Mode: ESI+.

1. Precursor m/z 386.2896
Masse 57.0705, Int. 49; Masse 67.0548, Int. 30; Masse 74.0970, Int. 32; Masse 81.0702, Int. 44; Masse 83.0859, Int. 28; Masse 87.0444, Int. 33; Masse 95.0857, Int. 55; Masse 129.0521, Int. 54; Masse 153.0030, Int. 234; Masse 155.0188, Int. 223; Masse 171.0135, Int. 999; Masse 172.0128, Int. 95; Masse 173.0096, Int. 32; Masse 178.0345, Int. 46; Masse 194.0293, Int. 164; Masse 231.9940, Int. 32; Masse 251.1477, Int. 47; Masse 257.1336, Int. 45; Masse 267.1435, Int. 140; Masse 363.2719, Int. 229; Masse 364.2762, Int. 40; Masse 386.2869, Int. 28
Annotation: Not annotated. RT 294 s.

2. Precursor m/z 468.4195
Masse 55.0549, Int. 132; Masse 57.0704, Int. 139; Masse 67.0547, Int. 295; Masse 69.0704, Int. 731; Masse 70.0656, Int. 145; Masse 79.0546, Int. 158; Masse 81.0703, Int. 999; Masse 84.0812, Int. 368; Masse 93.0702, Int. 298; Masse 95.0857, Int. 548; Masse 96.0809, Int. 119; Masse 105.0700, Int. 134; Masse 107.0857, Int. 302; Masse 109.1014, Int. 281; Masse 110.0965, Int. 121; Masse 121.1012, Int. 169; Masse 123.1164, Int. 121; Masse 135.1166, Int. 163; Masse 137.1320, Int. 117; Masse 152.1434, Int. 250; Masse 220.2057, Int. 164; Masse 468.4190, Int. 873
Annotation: Likely formula C32H53NO ([M+H]+, ion C32H54NO+). RT 304 s.
Peaks: 55.0549 = C4H7+ | 57.0704 = C4H9+ | 67.0547 = C5H7+ | 69.0704 = C5H9+ | 70.0656 = C4H8N+ | 79.0546 = C6H7+ | 81.0703 = C6H9+ | 84.0812 = C5H10N+ | 93.0702 = C7H9+ | 95.0857 = C7H11+ | 96.0809 = C6H10N+ | 105.0700 = C8H9+ | 107.0857 = C8H11+ | 109.1014 = C8H13+ | 110.0965 = C7H12N+ | 121.1012 = C9H13+ | 123.1164 = C9H15+ | 135.1166 = C10H15+ | 137.1320 = C10H17+ | 152.1434 = C10H18N+ | 220.2057 = C15H26N+ | 468.4190 = C32H54NO+ (precursor)

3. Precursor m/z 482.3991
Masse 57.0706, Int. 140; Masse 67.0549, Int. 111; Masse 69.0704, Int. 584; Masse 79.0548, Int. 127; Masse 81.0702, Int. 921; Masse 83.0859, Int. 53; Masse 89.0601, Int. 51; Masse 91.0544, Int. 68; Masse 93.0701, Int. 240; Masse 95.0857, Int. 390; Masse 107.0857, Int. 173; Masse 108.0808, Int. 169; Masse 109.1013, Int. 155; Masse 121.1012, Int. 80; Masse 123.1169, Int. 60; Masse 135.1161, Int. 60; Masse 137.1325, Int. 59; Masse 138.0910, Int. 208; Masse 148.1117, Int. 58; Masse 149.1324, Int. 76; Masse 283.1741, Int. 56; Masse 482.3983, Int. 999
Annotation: The ion is best explained as C32H52NO2+. RT 305 s.
Peaks: 57.0706 = C4H9+ | 67.0549 = C5H7+ | 69.0704 = C5H9+ | 79.0548 = C6H7+ | 81.0702 = C6H9+ | 83.0859 = C6H11+ | 91.0544 = C7H7+ | 93.0701 = C7H9+ | 95.0857 = C7H11+ | 107.0857 = C8H11+ | 108.0808 = C7H10N+ | 109.1013 = C8H13+ | 121.1012 = C9H13+ | 123.1169 = C9H15+ | 135.1161 = C10H15+ | 137.1325 = C10H17+ | 138.0910 = C8H12NO+ | 148.1117 = C10H14N+ | 149.1324 = C11H17+ | 482.3983 = C32H52NO2+ (precursor)

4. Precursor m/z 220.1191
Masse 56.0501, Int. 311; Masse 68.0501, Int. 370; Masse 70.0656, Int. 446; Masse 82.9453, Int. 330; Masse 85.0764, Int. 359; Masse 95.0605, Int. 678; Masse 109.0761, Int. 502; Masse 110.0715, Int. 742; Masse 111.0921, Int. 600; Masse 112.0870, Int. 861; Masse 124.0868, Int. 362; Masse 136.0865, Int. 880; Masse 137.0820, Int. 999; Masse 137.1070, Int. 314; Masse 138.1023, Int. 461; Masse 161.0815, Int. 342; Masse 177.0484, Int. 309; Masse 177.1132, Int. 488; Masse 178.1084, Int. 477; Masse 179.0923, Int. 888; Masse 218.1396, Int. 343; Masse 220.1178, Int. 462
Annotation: Tentative composition C10H14N5O+. RT 303 s.
Peaks: 56.0501 = C3H6N+ | 68.0501 = C4H6N+ | 70.0656 = C4H8N+ | 85.0764 = C4H9N2+ | 95.0605 = C5H7N2+ | 109.0761 = C6H9N2+ | 110.0715 = C5H8N3+ | 111.0921 = C6H11N2+ | 112.0870 = C5H10N3+ | 124.0868 = C6H10N3+ (C4H4N2O lost) | 136.0865 = C7H10N3+ (C3H4N2O lost) | 137.0820 = C6H9N4+ (C4H5NO lost) | 137.1070 = C8H13N2+ (C2HN3O lost) | 138.1023 = C7H12N3+ (C3H2N2O lost) | 161.0815 = C8H9N4+ (C2H5NO lost) | 178.1084 = C8H12N5+ (C2H2O lost) | 179.0923 = C8H11N4O+ (C2H3N lost) | 220.1178 = C10H14N5O+ (precursor)

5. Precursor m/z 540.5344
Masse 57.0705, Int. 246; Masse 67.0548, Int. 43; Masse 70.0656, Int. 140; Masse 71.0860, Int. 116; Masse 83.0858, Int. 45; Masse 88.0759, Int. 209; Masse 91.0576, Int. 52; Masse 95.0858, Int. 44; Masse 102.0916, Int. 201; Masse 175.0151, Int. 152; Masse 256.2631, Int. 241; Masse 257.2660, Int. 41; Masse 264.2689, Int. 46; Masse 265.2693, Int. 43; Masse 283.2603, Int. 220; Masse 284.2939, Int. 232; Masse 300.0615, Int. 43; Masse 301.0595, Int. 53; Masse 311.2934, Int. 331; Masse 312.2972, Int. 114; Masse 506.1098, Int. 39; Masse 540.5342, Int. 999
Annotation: Ion formula C34H70NO3+; adduct and structure open. RT 301 s.
Structure candidates for C34H69NO3 [M+H]+, most likely first: N-(16,18-dihydroxyoctadecyl)hexadecanamide, CCCCCCCCCCCCCCCC(=O)NCCCCCCCCCCCCCCCC(O)CCO: 9% | 2-[dodecyl(2-hydroxyethyl)amino]ethyl octadecanoate, CCCCCCCCCCCCCCCCCC(=O)OCCN(CCO)CCCCCCCCCCCC: 7% | not listed: 84%
Peaks: 57.0705 = C4H9+ | 67.0548 = C5H7+ | 70.0656 = C4H8N+ | 71.0860 = C5H11+ | 83.0858 = C6H11+ | 88.0759 = C4H10NO+ | 95.0858 = C7H11+ | 102.0916 = C5H12NO+ | 256.2631 = C16H34NO+ | 264.2689 = C18H34N+ | 284.2939 = C18H38NO+ | 311.2934 = C20H39O2+ | 540.5342 = C34H70NO3+ (precursor)

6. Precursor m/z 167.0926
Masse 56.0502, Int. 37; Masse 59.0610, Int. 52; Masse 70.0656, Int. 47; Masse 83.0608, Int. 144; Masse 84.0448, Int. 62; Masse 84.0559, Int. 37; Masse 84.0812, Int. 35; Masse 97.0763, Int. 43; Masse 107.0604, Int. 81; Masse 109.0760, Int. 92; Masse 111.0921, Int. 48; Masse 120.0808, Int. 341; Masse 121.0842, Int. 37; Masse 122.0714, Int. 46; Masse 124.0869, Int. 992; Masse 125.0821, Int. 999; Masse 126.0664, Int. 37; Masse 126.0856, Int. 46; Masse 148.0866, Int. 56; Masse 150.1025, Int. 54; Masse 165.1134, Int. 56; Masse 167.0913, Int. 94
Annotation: Ion formula C7H11N4O+; adduct and structure open. RT 320 s.
Peaks: 59.0610 = C2H7N2+ | 70.0656 = C4H8N+ (C3H3N3O lost) | 83.0608 = C4H7N2+ (C3H4N2O lost) | 84.0448 = C4H6NO+ (C3H5N3 lost) | 97.0763 = C5H9N2+ (C2H2N2O lost) | 107.0604 = C6H7N2+ (CH4N2O lost) | 109.0760 = C6H9N2+ (CH2N2O lost) | 111.0921 = C6H11N2+ (CN2O lost) | 122.0714 = C6H8N3+ (CH3NO lost) | 124.0869 = C6H10N3+ (HNCO lost) | 125.0821 = C5H9N4+ (C2H2O lost) | 167.0913 = C7H11N4O+ (precursor)

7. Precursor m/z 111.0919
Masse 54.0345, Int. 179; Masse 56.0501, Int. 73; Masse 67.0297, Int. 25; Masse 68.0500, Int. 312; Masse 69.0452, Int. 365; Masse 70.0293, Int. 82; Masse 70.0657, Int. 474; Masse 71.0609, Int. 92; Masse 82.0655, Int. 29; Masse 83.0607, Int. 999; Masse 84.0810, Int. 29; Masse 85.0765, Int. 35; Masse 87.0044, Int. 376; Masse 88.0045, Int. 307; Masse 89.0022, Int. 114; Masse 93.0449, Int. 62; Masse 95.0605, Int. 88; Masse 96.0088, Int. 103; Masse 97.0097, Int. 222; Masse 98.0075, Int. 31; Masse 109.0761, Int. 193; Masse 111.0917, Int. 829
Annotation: Ion formula C6H11N2+; adduct and structure open. RT 302 s.
Peaks: 54.0345 = C3H4N+ (C3H7N lost) | 56.0501 = C3H6N+ (C3H5N lost) | 68.0500 = C4H6N+ (C2H5N lost) | 69.0452 = C3H5N2+ (C3H6 lost) | 70.0657 = C4H8N+ (C2H3N lost) | 71.0609 = C3H7N2+ (C3H4 lost) | 83.0607 = C4H7N2+ (C2H4 lost) | 95.0605 = C5H7N2+ (CH4 lost) | 111.0917 = C6H11N2+ (precursor)

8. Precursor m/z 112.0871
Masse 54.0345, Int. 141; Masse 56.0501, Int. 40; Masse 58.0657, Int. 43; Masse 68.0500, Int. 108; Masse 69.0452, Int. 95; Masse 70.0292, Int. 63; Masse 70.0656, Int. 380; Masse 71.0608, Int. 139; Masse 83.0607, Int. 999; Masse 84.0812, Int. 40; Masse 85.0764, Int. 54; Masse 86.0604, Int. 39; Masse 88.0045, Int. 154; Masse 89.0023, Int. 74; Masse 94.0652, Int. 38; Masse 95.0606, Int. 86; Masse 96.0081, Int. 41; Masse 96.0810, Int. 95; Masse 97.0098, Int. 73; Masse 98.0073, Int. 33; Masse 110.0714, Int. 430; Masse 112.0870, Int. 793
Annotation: Likely formula C5H9N3 ([M+H]+, ion C5H10N3+). RT 304 s.
Peaks: 54.0345 = C3H4N+ (C2H6N2 lost) | 58.0657 = C3H8N+ (C2H2N2 lost) | 68.0500 = C4H6N+ (CH4N2 lost) | 69.0452 = C3H5N2+ (C2H5N lost) | 70.0656 = C4H8N+ (CH2N2 lost) | 71.0608 = C3H7N2+ (C2H3N lost) | 83.0607 = C4H7N2+ (CH3N lost) | 85.0764 = C4H9N2+ (HCN lost) | 95.0606 = C5H7N2+ (NH3 lost) | 112.0870 = C5H10N3+ (precursor)

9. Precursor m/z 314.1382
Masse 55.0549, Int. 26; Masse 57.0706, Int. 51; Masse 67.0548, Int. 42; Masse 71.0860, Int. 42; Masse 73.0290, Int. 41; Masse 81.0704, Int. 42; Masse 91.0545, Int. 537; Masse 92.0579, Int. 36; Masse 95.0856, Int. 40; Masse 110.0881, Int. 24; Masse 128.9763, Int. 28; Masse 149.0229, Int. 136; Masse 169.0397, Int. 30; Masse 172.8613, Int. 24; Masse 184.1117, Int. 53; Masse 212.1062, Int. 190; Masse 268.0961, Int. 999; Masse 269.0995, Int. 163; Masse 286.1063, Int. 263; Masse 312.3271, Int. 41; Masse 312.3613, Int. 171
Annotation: Coumarin 314, CCOC(=O)c1cc2cc3c4c(c2oc1=O)CCCN4CCC3 or a close isomer (C18H19NO4, [M+H]+). RT 279 s.
Structure candidates for C18H19NO4 [M+H]+, most likely first: Coumarin 314, CCOC(=O)c1cc2cc3c4c(c2oc1=O)CCCN4CCC3: 40% | not listed: 60%
Peaks: 57.0706 = C4H9+ | 67.0548 = C5H7+ | 71.0860 = C5H11+ | 73.0290 = C3H5O2+ | 81.0704 = C6H9+ | 91.0545 = C7H7+ | 95.0856 = C7H11+ | 149.0229 = C8H5O3+ | 184.1117 = C13H14N+ | 212.1062 = C14H14NO+ | 268.0961 = C16H14NO3+ (C2H6O lost) | 286.1063 = C16H16NO4+ (C2H4 lost)

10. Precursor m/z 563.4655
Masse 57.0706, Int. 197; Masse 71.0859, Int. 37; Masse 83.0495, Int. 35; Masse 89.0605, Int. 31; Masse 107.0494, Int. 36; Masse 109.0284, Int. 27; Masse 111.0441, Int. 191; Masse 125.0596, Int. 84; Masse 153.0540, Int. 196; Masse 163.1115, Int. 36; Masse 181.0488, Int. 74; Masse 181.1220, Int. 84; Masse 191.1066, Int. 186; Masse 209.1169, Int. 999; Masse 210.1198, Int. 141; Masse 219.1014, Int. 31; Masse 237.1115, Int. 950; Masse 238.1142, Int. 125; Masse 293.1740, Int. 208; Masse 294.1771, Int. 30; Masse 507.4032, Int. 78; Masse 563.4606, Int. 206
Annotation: Likely formula C35H62O5 ([M+H]+, ion C35H63O5+). RT 272 s.
Peaks: 57.0706 = C4H9+ | 111.0441 = C6H7O2+ | 125.0596 = C7H9O2+ | 153.0540 = C8H9O3+ | 181.0488 = C9H9O4+ | 181.1220 = C11H17O2+ | 191.1066 = C12H15O2+ | 209.1169 = C12H17O3+ | 237.1115 = C13H17O4+ | 293.1740 = C17H25O4+ | 507.4032 = C31H55O5+ (C4H8 lost) | 563.4606 = C35H63O5+ (precursor)

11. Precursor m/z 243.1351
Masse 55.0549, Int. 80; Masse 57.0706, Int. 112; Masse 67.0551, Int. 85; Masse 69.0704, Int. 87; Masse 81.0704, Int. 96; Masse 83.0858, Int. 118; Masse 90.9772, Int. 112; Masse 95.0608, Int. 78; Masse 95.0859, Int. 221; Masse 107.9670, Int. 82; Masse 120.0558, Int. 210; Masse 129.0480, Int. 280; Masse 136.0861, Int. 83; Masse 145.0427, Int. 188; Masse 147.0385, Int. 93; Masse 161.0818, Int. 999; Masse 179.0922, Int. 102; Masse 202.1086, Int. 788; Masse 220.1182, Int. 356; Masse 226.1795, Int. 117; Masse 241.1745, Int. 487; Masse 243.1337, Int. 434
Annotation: Ion formula C12H15N6+; adduct and structure open. This ion alone may not settle the call. RT 300 s.
Peaks: 55.0549 = C4H7+ | 57.0706 = C4H9+ | 67.0551 = C5H7+ | 69.0704 = C5H9+ | 81.0704 = C6H9+ | 83.0858 = C6H11+ | 95.0608 = C5H7N2+ | 95.0859 = C7H11+ | 120.0558 = C6H6N3+ | 136.0861 = C7H10N3+ | 161.0818 = C8H9N4+ (C4H6N2 lost) | 202.1086 = C10H12N5+ (C2H3N lost) | 243.1337 = C12H15N6+ (precursor)

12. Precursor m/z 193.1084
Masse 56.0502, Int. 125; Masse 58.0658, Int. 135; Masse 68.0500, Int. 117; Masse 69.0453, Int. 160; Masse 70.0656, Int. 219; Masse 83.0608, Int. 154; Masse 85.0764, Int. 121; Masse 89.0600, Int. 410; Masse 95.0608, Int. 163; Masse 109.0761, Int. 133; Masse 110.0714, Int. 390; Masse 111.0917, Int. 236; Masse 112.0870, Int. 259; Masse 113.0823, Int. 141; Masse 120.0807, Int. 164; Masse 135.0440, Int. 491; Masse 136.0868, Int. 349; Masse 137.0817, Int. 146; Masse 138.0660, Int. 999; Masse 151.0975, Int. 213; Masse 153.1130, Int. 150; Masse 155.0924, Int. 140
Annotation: Ion formula C9H13N4O+; adduct and structure open. This ion alone may not settle the call. RT 285 s.
Peaks: 56.0502 = C3H6N+ | 58.0658 = C3H8N+ | 68.0500 = C4H6N+ | 69.0453 = C3H5N2+ | 70.0656 = C4H8N+ | 83.0608 = C4H7N2+ | 85.0764 = C4H9N2+ | 95.0608 = C5H7N2+ (C4H6N2O lost) | 109.0761 = C6H9N2+ (C3H4N2O lost) | 110.0714 = C5H8N3+ (C4H5NO lost) | 111.0917 = C6H11N2+ (C3H2N2O lost) | 112.0870 = C5H10N3+ (C4H3NO lost) | 113.0823 = C4H9N4+ (C5H4O lost) | 120.0807 = C8H10N+ (CH3N3O lost) | 136.0868 = C7H10N3+ (C2H3NO lost) | 137.0817 = C6H9N4+ (C3H4O lost) | 138.0660 = C6H8N3O+ (C3H5N lost) | 151.0975 = C7H11N4+ (C2H2O lost) | 155.0924 = C6H11N4O+ (C3H2 lost)

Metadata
Mass spectrometer: Q Exactive Plus
Sample: method: C8 column, positive mode, Q Exactive Plus; run type: pooled QC
Study: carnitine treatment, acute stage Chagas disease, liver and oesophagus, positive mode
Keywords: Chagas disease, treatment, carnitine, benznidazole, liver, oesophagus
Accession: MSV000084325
